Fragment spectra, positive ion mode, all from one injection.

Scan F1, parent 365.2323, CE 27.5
{"msms": [[57.034, 48, "C3H5O+"], [67.055, 44, "C5H7+"], [79.055, 26, "C6H7+"], [81.071, 24, "C6H9+"], [85.066, 35, "C5H9O+"], [95.050, 50, "C6H7O+"], [109.065, 45, "C7H9O+"], [113.060, 100, "C6H9O2+"], [135.081, 38, "C9H11O+"], [291.196, 55, "C18H27O3+ (loss of C3H6O2)"]]}
Interpretation: The ion is C21H33O5+.

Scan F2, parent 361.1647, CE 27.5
{"msms": [[91.055, 25, "C7H7+"], [107.050, 39, "C7H7O+"], [121.065, 22, "C8H9O+"], [129.070, 26, "C10H9+"], [161.060, 39, "C10H9O2+"], [163.076, 23, "C10H11O2+"], [167.071, 72, "C9H11O3+"], [181.086, 100, "C10H13O3+"], [189.091, 81, "C12H13O2+"], [285.112, 34, "C17H17O4+ (loss of C3H8O2)"]]}
Interpretation: The ion is C20H25O6+.

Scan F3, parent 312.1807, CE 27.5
{"msms": [[93.070, 5, "C7H9+"], [108.081, 20, "C7H10N+"], [122.097, 13, "C8H12N+"], [135.117, 4, "C10H15+"], [136.112, 4, "C9H14N+"], [150.128, 25, "C10H16N+"], [151.136, 9], [268.154, 100, "C14H22NO4+ (loss of C2H4O)"], [270.170, 5, "C14H24NO4+ (loss of C2H2O)"], [312.180, 56, "C16H26NO5+ precursor"]]}
Interpretation: The ion is C16H26NO5+.

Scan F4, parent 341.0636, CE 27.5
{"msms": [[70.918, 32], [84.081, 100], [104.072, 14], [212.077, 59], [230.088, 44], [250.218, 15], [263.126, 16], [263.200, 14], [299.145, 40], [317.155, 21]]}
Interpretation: Unassigned.

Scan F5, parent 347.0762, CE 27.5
{"msms": [[85.029, 24, "C4H5O2+"], [123.044, 95, "C7H7O2+"], [173.024, 22], [191.034, 16, "C10H7O4+"], [195.029, 100, "C9H7O5+"], [255.065, 26, "C15H11O4+ (loss of C2H4O4)"], [273.076, 22, "C15H13O5+ (loss of C2H2O3)"], [283.060, 18, "C16H11O5+ (loss of CH2O2 + H2O)"], [301.071, 56, "C16H13O6+ (loss of CH2O2)"], [347.076, 62, "C17H15O8+ precursor"]]}
Interpretation: Ion C17H15O8+, likely [M+H]+ of C17H14O8; structure open.

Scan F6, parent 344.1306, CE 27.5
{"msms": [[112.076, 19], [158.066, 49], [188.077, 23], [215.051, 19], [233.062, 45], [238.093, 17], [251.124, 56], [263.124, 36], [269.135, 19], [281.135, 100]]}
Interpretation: No annotation.

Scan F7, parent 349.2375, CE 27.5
{"msms": [[67.055, 48, "C5H7+"], [79.055, 66, "C6H7+"], [81.071, 50, "C6H9+"], [91.055, 51, "C7H7+"], [93.071, 44, "C7H9+"], [105.070, 63, "C8H9+"], [107.086, 65, "C8H11+"], [145.101, 50, "C11H13+"], [275.201, 100, "C18H27O2+ (loss of C3H6O2)"], [349.238, 47, "C21H33O4+ precursor"]]}
Interpretation: The ion is C21H33O4+.
Possible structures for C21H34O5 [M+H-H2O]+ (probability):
- CCC=CCC1C(=O)C=CC1CCCCCCCC(=O)OCC(O)CO (0.38)
- none of these (0.62)

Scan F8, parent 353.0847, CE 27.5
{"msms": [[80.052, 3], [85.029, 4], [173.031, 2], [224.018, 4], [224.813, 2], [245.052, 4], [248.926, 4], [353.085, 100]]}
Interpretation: No annotation.

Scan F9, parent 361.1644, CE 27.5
{"msms": [[91.055, 34, "C7H7+"], [107.050, 52, "C7H7O+"], [129.070, 27, "C10H9+"], [137.060, 26, "C8H9O2+"], [161.060, 54, "C10H9O2+"], [163.075, 42, "C10H11O2+"], [167.071, 62, "C9H11O3+"], [181.086, 100, "C10H13O3+"], [189.091, 81, "C12H13O2+"], [285.112, 35, "C17H17O4+ (loss of C3H8O2)"]]}
Interpretation: The ion is C20H25O6+.

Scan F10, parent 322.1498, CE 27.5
{"msms": [[79.055, 31, "C6H7+"], [81.071, 47, "C6H9+"], [91.055, 23, "C7H7+"], [97.065, 24, "C6H9O+"], [119.086, 32, "C9H11+"], [147.044, 37, "C9H7O2+"], [165.091, 23, "C10H13O2+"], [201.112, 36, "C10H17O4+"], [211.097, 28, "C11H15O4+"], [255.086, 100, "C12H15O6+ (loss of CH9NO2)"]]}
Interpretation: Ion C13H24NO8+, likely [M+NH4]+ of C13H20O8; structure open.

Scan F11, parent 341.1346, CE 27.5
{"msms": [[69.034, 12, "C4H5O+"], [81.034, 14, "C5H5O+"], [161.071, 43, "C9H9N2O+"], [173.071, 9, "C10H9N2O+"], [179.034, 14, "C9H7O4+"], [189.066, 18, "C10H9N2O2+"], [191.081, 21, "C10H11N2O2+"], [207.077, 43, "C10H11N2O3+"], [305.114, 12, "C15H17N2O5+ (loss of 2 H2O)"], [323.124, 100, "C15H19N2O6+ (loss of H2O)"]]}
Interpretation: Ion C15H21N2O7+, likely [M+H]+ of C15H20N2O7; structure open.

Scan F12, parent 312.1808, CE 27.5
{"msms": [[93.071, 6, "C7H9+"], [108.081, 27, "C7H10N+"], [122.097, 14, "C8H12N+"], [135.117, 5, "C10H15+"], [136.112, 5, "C9H14N+"], [150.128, 25, "C10H16N+"], [151.136, 10], [208.133, 4], [268.155, 100, "C14H22NO4+ (loss of C2H4O)"], [312.181, 70, "C16H26NO5+ precursor"]]}
Interpretation: The ion is C16H26NO5+.

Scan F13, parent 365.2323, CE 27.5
{"msms": [[55.055, 27, "C4H7+"], [67.055, 33, "C5H7+"], [69.071, 54, "C5H9+"], [79.055, 25, "C6H7+"], [81.071, 25, "C6H9+"], [93.071, 19, "C7H9+"], [97.029, 18, "C5H5O2+"], [223.133, 28, "C13H19O3+"], [291.196, 100, "C18H27O3+ (loss of C3H6O2)"], [365.232, 33, "C21H33O5+ precursor"]]}
Interpretation: The ion is C21H33O5+.

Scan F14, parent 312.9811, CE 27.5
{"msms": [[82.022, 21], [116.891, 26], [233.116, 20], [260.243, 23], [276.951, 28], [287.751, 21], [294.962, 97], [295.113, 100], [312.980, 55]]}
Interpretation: Not annotated.

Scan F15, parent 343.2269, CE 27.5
{"msms": [[91.055, 41, "C7H7+"], [93.071, 91, "C7H9+"], [95.050, 55, "C6H7O+"], [95.086, 90, "C7H11+"], [105.070, 97, "C8H9+"], [107.086, 65, "C8H11+"], [145.101, 100, "C11H13+"], [151.075, 69, "C9H11O2+"], [163.112, 78, "C11H15O+"], [343.227, 95, "C22H31O3+ precursor"]]}
Interpretation: The ion is C22H31O3+.

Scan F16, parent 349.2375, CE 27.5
{"msms": [[67.055, 86, "C5H7+"], [79.055, 97, "C6H7+"], [81.071, 89, "C6H9+"], [91.055, 83, "C7H7+"], [93.070, 73, "C7H9+"], [97.065, 63, "C6H9O+"], [105.070, 100, "C8H9+"], [133.101, 64, "C10H13+"], [275.201, 86, "C18H27O2+ (loss of C3H6O2)"], [349.238, 71, "C21H33O4+ precursor"]]}
Interpretation: The ion is C21H33O4+.
Possible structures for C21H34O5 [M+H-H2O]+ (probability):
- CCC=CCC1C(=O)C=CC1CCCCCCCC(=O)OCC(O)CO (0.38)
- none of these (0.62)

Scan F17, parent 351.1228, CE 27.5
{"msms": [[139.039, 51, "C7H7O3+"], [163.039, 19, "C9H7O3+"], [197.096, 14, "C14H13O+"], [201.091, 26, "C13H13O2+"], [225.091, 45, "C15H13O2+"], [267.102, 11, "C17H15O3+ (loss of C4H4O2)"], [321.076, 22, "C19H13O5+ (loss of C2H6)"], [322.084, 36, "C19H14O5+•"], [333.112, 14, "C21H17O4+ (loss of H2O)"], [351.123, 100, "C21H19O5+ precursor"]]}
Interpretation: The ion is C21H19O5+.

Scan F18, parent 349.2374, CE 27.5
{"msms": [[67.055, 70, "C5H7+"], [79.055, 68, "C6H7+"], [81.071, 100, "C6H9+"], [91.055, 66, "C7H7+"], [93.071, 74, "C7H9+"], [95.086, 50, "C7H11+"], [105.070, 67, "C8H9+"], [119.086, 55, "C9H11+"], [275.201, 74, "C18H27O2+ (loss of C3H6O2)"], [349.238, 88, "C21H33O4+ precursor"]]}
Interpretation: The ion is C21H33O4+.
Possible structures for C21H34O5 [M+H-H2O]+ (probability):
- CCC=CCC1C(=O)C=CC1CCCCCCCC(=O)OCC(O)CO (0.38)
- none of these (0.62)

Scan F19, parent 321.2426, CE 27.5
{"msms": [[67.055, 36, "C5H7+"], [81.071, 62, "C6H9+"], [93.071, 48, "C7H9+"], [95.086, 69, "C7H11+"], [105.070, 30, "C8H9+"], [107.086, 32, "C8H11+"], [109.102, 100, "C8H13+"], [119.086, 28, "C9H11+"], [303.232, 36, "C20H31O2+ (loss of H2O)"], [321.242, 34, "C20H33O3+ precursor"]]}
Interpretation: The ion is C20H33O3+.

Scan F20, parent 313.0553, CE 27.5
{"msms": [[151.039, 20, "C8H7O3+"], [165.018, 100, "C8H5O4+"], [177.019, 20, "C9H5O4+"], [183.029, 47, "C8H7O5+"], [223.024, 18, "C10H7O6+ (loss of C3H6O3)"], [233.045, 27, "C12H9O5+ (loss of CH4O4)"], [267.050, 21, "C12H11O7+ (loss of CH2O2)"], [277.034, 25, "C13H9O7+ (loss of 2 H2O)"], [295.045, 25, "C13H11O8+ (loss of H2O)"], [313.055, 20, "C13H13O9+ precursor"]]}
Interpretation: The ion is C13H13O9+.

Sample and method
Species named by the depositors: Saraca dives
MS platform: Q Exactive
Title: Reference metabolome of Saraca dives, several tissues, redundant spectra removed
